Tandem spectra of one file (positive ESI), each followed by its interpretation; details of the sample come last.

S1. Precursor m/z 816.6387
big peaks (>30%): [800.6164, 133.0854, 89.0593 [C4H9O2+]]
mid-size peaks (10-30%): [547.3299 [C24H51O13+], 385.3685 [C27H47N+•], 353.2174 [C16H33O8+], 342.3443, 221.1370 [C10H21O5+], 177.1115 [C8H17O4+], 87.0438 [C4H7O2+]]
small peaks (<10%): [461.5154, 234.1510, 158.9359, 131.0702 [C6H11O3+], 118.0935, 117.0908 [C6H13O2+], 97.1007 [C7H13+], 90.0627]
What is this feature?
Ion C42H90NO13+, likely [M+NH4]+ of C42H86O13; structure open. Class: Organooxygen compounds. Confidence 0.96. RT 3.7 min. Energy setting: 35.
Structure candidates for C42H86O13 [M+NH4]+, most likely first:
  CCCCCCCCCCCCCCCCCCOCCOCCOCCOCCOCCOCCOCCOCCOCCOCCOCCOCCO: 0.50
  CCCCCCCCC(CCCCCCCC)COCCOCCOCCOCCOCCOCCOCCOCCOCCOCCOCCOCCO: 0.03
  other: 0.47

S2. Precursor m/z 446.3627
big peaks (>30%): [446.3625 [C28H48NO3+ precursor], 400.3572 [C27H46NO+]]
mid-size peaks (10-30%): [428.3519 [C28H46NO2+]]
small peaks (<10%): [410.3412 [C28H44NO+], 205.1091, 202.1224 [C13H16NO+], 180.0651 [C9H10NO3+], 178.0858 [C10H12NO2+], 176.1066 [C11H14NO+], 162.0904, 160.0758, 136.0753 [C8H10NO+], 69.0696]
Best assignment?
The ion is best explained as C28H48NO3+. RT 3.6 min. Energy setting: 35.

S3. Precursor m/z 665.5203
big peaks (>30%): [421.3421 [C25H45N2O3+], 245.1856 [C12H25N2O3+], 89.0593, 86.0961 [C5H12N+]]
mid-size peaks (10-30%): [574.5400, 552.4371, 534.4247 [C31H56N3O4+], 500.3780, 459.2778, 439.3519 [C25H47N2O4+], 393.3477 [C24H45N2O2+], 362.8492, 304.2982 [C21H38N+], 199.1800 [C11H23N2O+], 177.1113, 136.9700, 133.0855, 87.0436 [C4H7O2+]]
What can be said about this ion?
Composition C37H69N4O6+; not identified further. Confidence 0.91. RT 3.5 min. Energy setting: 35.

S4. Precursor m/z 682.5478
big peaks (>30%): [552.4363 [C31H58N3O5+], 421.3423 [C25H45N2O3+], 393.3476 [C24H45N2O2+], 245.1855 [C12H25N2O3+], 133.0855, 89.0594, 86.0962 [C5H12N+]]
mid-size peaks (10-30%): [665.5200 [C37H69N4O6+], 637.5252 [C36H69N4O5+], 439.3521 [C25H47N2O4+], 358.2700 [C18H36N3O4+], 227.1747 [C12H23N2O2+], 199.1801 [C11H23N2O+], 177.1118, 87.0438 [C4H7O2+]]
small peaks (<10%): [534.4256 [C31H56N3O4+], 308.2573 [C19H34NO2+], 85.1010 [C6H13+]]
What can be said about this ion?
Ion C37H72N5O6+, likely [M+NH4]+ of C37H68N4O6; structure open. Confidence 0.92. RT 3.5 min. Energy setting: 35.

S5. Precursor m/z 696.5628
big peaks (>30%): [679.5358 [C38H71N4O6+], 566.4510 [C32H60N3O5+], 449.3739 [C27H49N2O3+], 421.3788 [C26H49N2O2+], 231.1698 [C11H23N2O3+], 86.0961 [C5H12N+]]
mid-size peaks (10-30%): [651.5406 [C37H71N4O5+], 467.3828 [C27H51N2O4+], 344.2545, 213.1593 [C11H21N2O2+], 185.1644 [C10H21N2O+]]
small peaks (<10%): [548.4382 [C27H58N5O6+], 413.2773, 336.2890 [C21H38NO2+], 232.0156, 168.0385, 132.1015 [C6H14NO2+], 89.0594]
Best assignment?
Ion C38H74N5O6+, likely [M+NH4]+ of C38H70N4O6; structure open. Confidence 0.91. RT 4.2 min. Energy setting: 35.

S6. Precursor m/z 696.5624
big peaks (>30%): [679.5352 [C38H71N4O6+], 566.4515 [C32H60N3O5+], 449.3734 [C27H49N2O3+], 421.3787 [C26H49N2O2+], 231.1699 [C11H23N2O3+], 86.0962 [C5H12N+]]
mid-size peaks (10-30%): [651.5403 [C37H71N4O5+], 548.4413 [C32H58N3O4+], 467.3839 [C27H51N2O4+], 344.2543 [C17H34N3O4+], 213.1594 [C11H21N2O2+], 185.1646 [C10H21N2O+]]
small peaks (<10%): [580.4673 [C33H62N3O5+], 520.4468 [C31H58N3O3+], 466.3995 [C27H52N3O3+], 413.2753 [C20H37N4O5+], 336.2894 [C21H38NO2+], 132.1016 [C6H14NO2+]]
Annotation?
Ion C38H74N5O6+, likely [M+NH4]+ of C38H70N4O6; structure open. Confidence 0.90. RT 4.2 min. Energy setting: 35.

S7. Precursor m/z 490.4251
big peaks (>30%): [472.4138 [C31H54NO2+], 427.3570 [C29H47O2+], 165.0905 [C10H13O2+]]
mid-size peaks (10-30%): [446.3633 [C28H48NO3+], 320.8797, 255.2063, 232.9766, 231.1378 [C15H19O2+], 205.1216 [C13H17O2+], 203.1059 [C13H15O2+], 175.0750 [C11H11O2+], 121.0781, 94.0211]
Best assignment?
C31H56NO3+ fits the precursor and fragments; [M+H]+ of C31H55NO3. Structure not assigned. RT 3.6 min. Energy setting: 35.

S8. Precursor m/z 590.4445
big peaks (>30%): [572.4330 [C32H62NO5S+], 352.2513 [C17H38NO4S+], 334.2405 [C17H36NO3S+]]
mid-size peaks (10-30%): [554.4230 [C32H60NO4S+], 332.2249 [C17H34NO3S+], 250.2525 [C17H32N+], 124.0060 [C2H6NO3S+], 109.1007 [C8H13+], 95.0853 [C7H11+], 81.0696 [C6H9+]]
small peaks (<10%): [252.2677 [C17H34N+], 221.1893 [C15H25O+], 135.1167 [C10H15+], 123.1167 [C9H15+], 95.0489 [C6H7O+], 93.0695 [C7H9+], 83.0853 [C6H11+], 79.0538 [C6H7+]]
What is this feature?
Ion C32H64NO6S+, likely [M+H]+ of C32H63NO6S; structure open. Class: Fatty Acyls. Confidence 0.95. RT 3.6 min. Energy setting: 35.
Structure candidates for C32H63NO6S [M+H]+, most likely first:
  CC(C)CCCCCCCCCCCC(O)C(CS(=O)(=O)O)NC(=O)C(=O)CCCCCCCCCCC(C)C: 0.19
  CCCCCC=CCCCCCCC(O)C(=O)NC(CS(=O)(=O)O)C(O)CCCCCCCCCCCCCC: 0.09
  other: 0.72

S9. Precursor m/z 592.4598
big peaks (>30%): [574.4490 [C32H64NO5S+], 352.2514 [C17H38NO4S+], 334.2405 [C17H36NO3S+]]
mid-size peaks (10-30%): [592.4595 [C32H66NO6S+ precursor], 258.2422 [C15H32NO2+], 252.2681 [C17H34N+], 124.0059 [C2H6NO3S+]]
small peaks (<10%): [560.5208, 133.0855, 123.1163, 109.1008 [C8H13+], 105.9952, 97.1008, 95.0851 [C7H11+], 89.0593, 83.0852, 81.0696 [C6H9+]]
Identity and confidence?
Ion C32H66NO6S+, likely [M+H]+ of C32H65NO6S; structure open. Class: Fatty Acyls. Confidence 0.92. RT 3.8 min. Energy setting: 35.
Structure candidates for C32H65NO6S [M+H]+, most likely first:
  CC(C)CCCCCCCCCCCC(O)C(CS(=O)(=O)O)NC(=O)C(O)CCCCCCCCCCC(C)C: 0.23
  CCCCCCCCCCCCCCC(O)C(CS(=O)(=O)O)NC(=O)C(O)CCCCCCCCCCCCC: 0.03
  other: 0.74

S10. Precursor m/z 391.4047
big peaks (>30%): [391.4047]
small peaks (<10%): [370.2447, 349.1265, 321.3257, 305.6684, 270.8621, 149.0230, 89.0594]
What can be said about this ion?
Unassigned. RT 3.4 min. Energy setting: 35.

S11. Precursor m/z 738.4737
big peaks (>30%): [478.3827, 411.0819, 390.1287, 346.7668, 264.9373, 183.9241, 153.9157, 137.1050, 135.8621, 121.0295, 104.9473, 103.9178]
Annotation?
No annotation. RT 3.8 min. Energy setting: 35.

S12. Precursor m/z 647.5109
big peaks (>30%): [184.0728 [C5H15NO4P+]]
mid-size peaks (10-30%): [86.0962 [C5H12N+]]
small peaks (<10%): [606.9786, 604.3401, 594.8023, 390.0601, 134.9553, 89.0595, 83.0752]
Which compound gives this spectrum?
Ion C35H72N2O6P+, likely [M+H]+ of C35H71N2O6P; structure open. Class: Sphingolipids. Confidence 0.96. RT 4.2 min. Energy setting: 35.

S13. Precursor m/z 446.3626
big peaks (>30%): [446.3627 [C28H48NO3+ precursor], 400.3575 [C27H46NO+]]
mid-size peaks (10-30%): [428.3522 [C28H46NO2+]]
small peaks (<10%): [429.3660, 410.3414 [C28H44NO+], 400.2941, 296.2152, 205.1104, 204.1386, 204.1018, 202.1227 [C13H16NO+], 190.8309, 188.1072, 180.0654 [C9H10NO3+], 178.0856 [C10H12NO2+], 176.1066, 136.0754 [C8H10NO+], 134.0601]
What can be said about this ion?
Ion C28H48NO3+; neutral C28H47NO3, RDBE 6; structure open. RT 3.8 min. Energy setting: 35.

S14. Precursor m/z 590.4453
big peaks (>30%): [572.4324 [C32H62NO5S+], 554.4247, 352.2511 [C17H38NO4S+], 334.2401 [C17H36NO3S+], 332.2250 [C17H34NO3S+], 250.2523 [C17H32N+]]
mid-size peaks (10-30%): [525.5520, 489.2046, 133.0855, 124.0055 [C2H6NO3S+], 95.0853 [C7H11+], 81.0696 [C6H9+], 81.0670, 81.0331 [C5H5O+], 79.0540 [C6H7+]]
Which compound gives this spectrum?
Ion C32H64NO6S+, likely [M+H]+ of C32H63NO6S; structure open. Class: Fatty Acyls. Confidence 0.93. RT 3.7 min. Energy setting: 35.
Structure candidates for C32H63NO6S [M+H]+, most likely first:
  CC(C)CCCCCCCCCCCC(O)C(CS(=O)(=O)O)NC(=O)C(=O)CCCCCCCCCCC(C)C: 0.19
  CCCCCC=CCCCCCCC(O)C(=O)NC(CS(=O)(=O)O)C(O)CCCCCCCCCCCCCC: 0.09
  other: 0.72

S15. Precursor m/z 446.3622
big peaks (>30%): [446.3623 [C28H48NO3+ precursor], 400.3570 [C27H46NO+]]
mid-size peaks (10-30%): [428.3517 [C28H46NO2+]]
small peaks (<10%): [410.3407 [C28H44NO+], 340.2864, 205.1091, 204.1015, 202.1220 [C13H16NO+], 180.0649 [C9H10NO3+], 178.0856 [C10H12NO2+], 176.1064 [C11H14NO+], 162.0911, 136.0752 [C8H10NO+], 68.9192]
Best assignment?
Formula only (level 4): ion C28H48NO3+; adduct uncertain. RT 3.7 min. Energy setting: 35.

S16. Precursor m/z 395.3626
big peaks (>30%): [129.1018 [C6H13N2O+], 72.0805 [C4H10N+]]
mid-size peaks (10-30%): [395.3630 [C24H47N2O2+ precursor], 378.3302, 89.0593]
small peaks (<10%): [377.3533, 224.1264, 196.1252, 195.1226, 184.2052 [C12H26N+], 133.0853, 71.0853 [C5H11+]]
What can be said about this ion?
Precursor ion composition C24H47N2O2+; no structure assigned. RT 3.7 min. Energy setting: 35.

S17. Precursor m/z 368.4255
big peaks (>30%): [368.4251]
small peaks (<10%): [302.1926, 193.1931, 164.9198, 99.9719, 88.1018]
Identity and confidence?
No confident match or formula. RT 4.0 min. Energy setting: 35.

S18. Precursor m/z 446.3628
big peaks (>30%): [446.3626 [C28H48NO3+ precursor]]
mid-size peaks (10-30%): [428.3521 [C28H46NO2+], 400.3573 [C27H46NO+]]
small peaks (<10%): [410.3411 [C28H44NO+], 368.8702, 360.0287, 217.9530, 202.1222 [C13H16NO+], 180.0652 [C9H10NO3+], 178.0856 [C10H12NO2+], 176.1066 [C11H14NO+], 176.0250, 139.0901, 136.0752 [C8H10NO+], 134.0600 [C8H8NO+], 113.9952, 104.1306, 91.0571]
What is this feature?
Best formula C28H47NO3 as [M+H]+; not identified further. RT 3.5 min. Energy setting: 35.

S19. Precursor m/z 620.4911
big peaks (>30%): [602.4806 [C34H68NO5S+], 352.2515 [C17H38NO4S+], 334.2405 [C17H36NO3S+]]
mid-size peaks (10-30%): [620.4910 [C34H70NO6S+ precursor], 603.4095, 584.4706 [C34H66NO4S+], 124.0059 [C2H6NO3S+]]
small peaks (<10%): [334.2638, 277.2156 [C18H29O2+], 252.2681 [C17H34N+], 233.1900, 133.0854, 109.1008 [C8H13+], 105.9954, 97.1009 [C7H13+], 95.0852 [C7H11+], 89.0594, 81.0695 [C6H9+]]
Identity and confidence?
Ion C34H70NO6S+, likely [M+H]+ of C34H69NO6S; structure open. Class: Fatty Acyls. Confidence 0.92. RT 4.1 min. Energy setting: 35.
Structure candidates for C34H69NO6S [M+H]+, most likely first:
  Sulfobacin A, CC(C)CCCCCCCCCCCC(O)CC(=O)NC(CS(=O)(=O)O)C(O)CCCCCCCCCCCC(C)C: 0.54
  CCCCCCCCCCCCCCCC(O)C(=O)NC(CS(=O)(=O)O)C(O)CCCCCCCCCCCCCC: 0.09
  other: 0.37

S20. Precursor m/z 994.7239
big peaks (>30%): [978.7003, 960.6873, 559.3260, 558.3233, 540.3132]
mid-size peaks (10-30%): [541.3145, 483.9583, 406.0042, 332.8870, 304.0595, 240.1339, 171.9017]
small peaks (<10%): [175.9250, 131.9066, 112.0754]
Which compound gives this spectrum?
No confident match or formula. RT 4.2 min. Energy setting: 35.

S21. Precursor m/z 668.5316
big peaks (>30%): [538.4214, 421.3429 [C25H45N2O3+], 393.3481, 231.1699 [C11H23N2O3+], 86.0961 [C5H12N+]]
mid-size peaks (10-30%): [651.5048 [C36H67N4O6+], 623.5109 [C35H67N4O5+], 439.3537, 344.2545, 213.1593 [C11H21N2O2+], 185.1645 [C10H21N2O+], 133.0856, 132.1014 [C6H14NO2+], 89.0594]
small peaks (<10%): [552.4357 [C31H58N3O5+], 520.4106, 308.2585 [C19H34NO2+], 177.1118]
Annotation?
Ion C36H70N5O6+, likely [M+NH4]+ of C36H66N4O6; structure open. Class: Peptidomimetics. Confidence 0.97. RT 3.3 min. Energy setting: 35.

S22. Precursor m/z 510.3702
big peaks (>30%): [369.3515 [C27H45+ from *C1CCC2(C)C(=CCC3C2CCC2(C)C(C(C)CCCC(C)C)CCC32)C1], 142.0259 [C2H9NO4P+]]
mid-size peaks (10-30%): [161.1320 [C12H17+], 147.1163 [C11H15+]]
small peaks (<10%): [465.3796, 283.1743, 241.2157, 175.1478 [C13H19+], 149.1322 [C11H17+], 135.1163 [C10H15+], 133.0853, 109.1007 [C8H13+], 107.0850 [C8H11+], 95.0851 [C7H11+], 89.0593, 85.1008, 81.0695 [C6H9+], 71.0852 [C5H11+ from *CCC(C)C]]
Which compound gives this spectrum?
[M+H]+ of C29H52NO4P; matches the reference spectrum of CC(C)CCCC(C)C1CCC2C3CC=C4CC(OP(=O)(O)OCCN)CCC4(C)C3CCC12C. RT 3.9 min. Energy setting: 35.

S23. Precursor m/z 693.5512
big peaks (>30%): [449.3732 [C27H49N2O3+], 245.1854 [C12H25N2O3+], 86.0961 [C5H12N+]]
mid-size peaks (10-30%): [580.4676 [C33H62N3O5+], 467.3844 [C27H51N2O4+], 421.3787 [C26H49N2O2+], 199.1800 [C11H23N2O+]]
small peaks (<10%): [693.5535 [C39H73N4O6+ precursor], 665.5568 [C38H73N4O5+], 562.4578, 534.4625 [C32H60N3O3+], 466.3991 [C27H52N3O3+], 427.2905, 358.2690 [C18H36N3O4+], 336.2890 [C21H38NO2+], 227.1748 [C12H23N2O2+], 200.1642 [C11H22NO2+], 132.1017 [C6H14NO2+]]
What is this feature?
Ion C39H73N4O6+, likely [M+H]+ of C39H72N4O6; structure open. Class: Peptidomimetics. Confidence 0.93. RT 4.2 min. Energy setting: 35.

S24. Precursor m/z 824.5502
big peaks (>30%): [824.5501 [C45H78NO12+ precursor], 181.1217 [C11H17O2+]]
mid-size peaks (10-30%): [199.1323 [C11H19O3+], 195.1374 [C12H19O2+], 125.0956 [C8H13O+]]
small peaks (<10%): [495.8766, 431.7744, 412.4865, 411.2750 [C26H37NO3+•], 406.0785, 397.2590 [C25H35NO3+•], 387.7305, 364.7417, 213.1481 [C12H21O3+], 143.0699 [C7H11O3+], 139.1113 [C9H15O+], 121.1005 [C9H13+], 107.0852 [C8H11+]]
Which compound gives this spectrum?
Composition C45H78NO12+; not identified further. Class: Carboxylic acids and derivatives. Confidence 1.00. RT 3.2 min. Energy setting: 35.

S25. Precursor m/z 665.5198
big peaks (>30%): [421.3419 [C25H45N2O3+], 245.1853 [C12H25N2O3+], 86.0961 [C5H12N+]]
mid-size peaks (10-30%): [552.4361 [C31H58N3O5+], 393.3477 [C24H45N2O2+], 133.0854, 89.0594]
small peaks (<10%): [665.5144 [C37H69N4O6+ precursor], 637.5265 [C36H69N4O5+], 452.1145, 439.3540, 369.8410, 315.7580, 280.2616, 227.1751 [C12H23N2O2+], 199.1801 [C11H23N2O+], 132.1015 [C6H14NO2+], 87.0437 [C4H7O2+]]
Best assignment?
Ion C37H69N4O6+, likely [M+H]+ of C37H68N4O6; structure open. Confidence 0.93. RT 3.4 min. Energy setting: 35.

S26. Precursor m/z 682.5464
big peaks (>30%): [552.4366 [C31H58N3O5+], 421.3424 [C25H45N2O3+], 393.3478 [C24H45N2O2+], 245.1854 [C12H25N2O3+], 89.0593, 86.0961 [C5H12N+]]
mid-size peaks (10-30%): [665.5200 [C37H69N4O6+], 637.5254 [C36H69N4O5+], 439.3530 [C25H47N2O4+], 227.1750 [C12H23N2O2+], 199.1800 [C11H23N2O+], 177.1116, 133.0855]
small peaks (<10%): [534.4258 [C31H56N3O4+], 358.2697 [C18H36N3O4+], 200.1638 [C11H22NO2+], 117.0906 [C6H13O2+], 87.0437 [C4H7O2+]]
What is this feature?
Ion C37H72N5O6+, likely [M+NH4]+ of C37H68N4O6; structure open. Confidence 0.92. RT 3.4 min. Energy setting: 35.

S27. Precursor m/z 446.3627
big peaks (>30%): [446.3626 [C28H48NO3+ precursor], 400.3572 [C27H46NO+]]
mid-size peaks (10-30%): [428.3520 [C28H46NO2+]]
small peaks (<10%): [410.3420 [C28H44NO+], 394.3974, 386.8484, 205.1092, 204.1019, 202.1219 [C13H16NO+], 188.1063, 180.0649 [C9H10NO3+], 178.0857 [C10H12NO2+], 176.1064 [C11H14NO+], 137.0831, 136.0752 [C8H10NO+]]
What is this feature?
Ion C28H48NO3+; neutral C28H47NO3, RDBE 6; structure open. RT 3.7 min. Energy setting: 35.

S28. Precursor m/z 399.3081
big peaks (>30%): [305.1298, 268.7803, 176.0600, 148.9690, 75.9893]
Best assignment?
No annotation. RT 4.0 min. Energy setting: 35.

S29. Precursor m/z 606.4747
big peaks (>30%): [588.4639 [C33H66NO5S+], 352.2512 [C17H38NO4S+], 334.2404 [C17H36NO3S+]]
mid-size peaks (10-30%): [606.4739 [C33H68NO6S+ precursor], 570.4529 [C33H64NO4S+], 252.2676 [C17H34N+], 124.0059 [C2H6NO3S+]]
small peaks (<10%): [410.8377, 348.9919, 338.2351 [C16H36NO4S+], 329.8813, 320.2258, 109.1012 [C8H13+], 95.0853 [C7H11+], 89.0593, 86.0305, 83.0851 [C6H11+], 81.0695 [C6H9+]]
Identity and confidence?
Tentative composition C33H68NO6S+. Confidence 0.67. RT 3.8 min. Energy setting: 35.

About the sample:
Organism or sample type: Homo sapiens
Acquired on: Obitrap ID-X Tribrid
Study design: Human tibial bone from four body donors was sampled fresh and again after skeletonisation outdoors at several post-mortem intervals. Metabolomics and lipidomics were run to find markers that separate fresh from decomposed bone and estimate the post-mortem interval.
Material: tibial bone
Clinical group: deceased body donor
Time: 219 days post-mortem
Method: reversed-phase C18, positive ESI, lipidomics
Decomposition stage: Skeletonised
Title: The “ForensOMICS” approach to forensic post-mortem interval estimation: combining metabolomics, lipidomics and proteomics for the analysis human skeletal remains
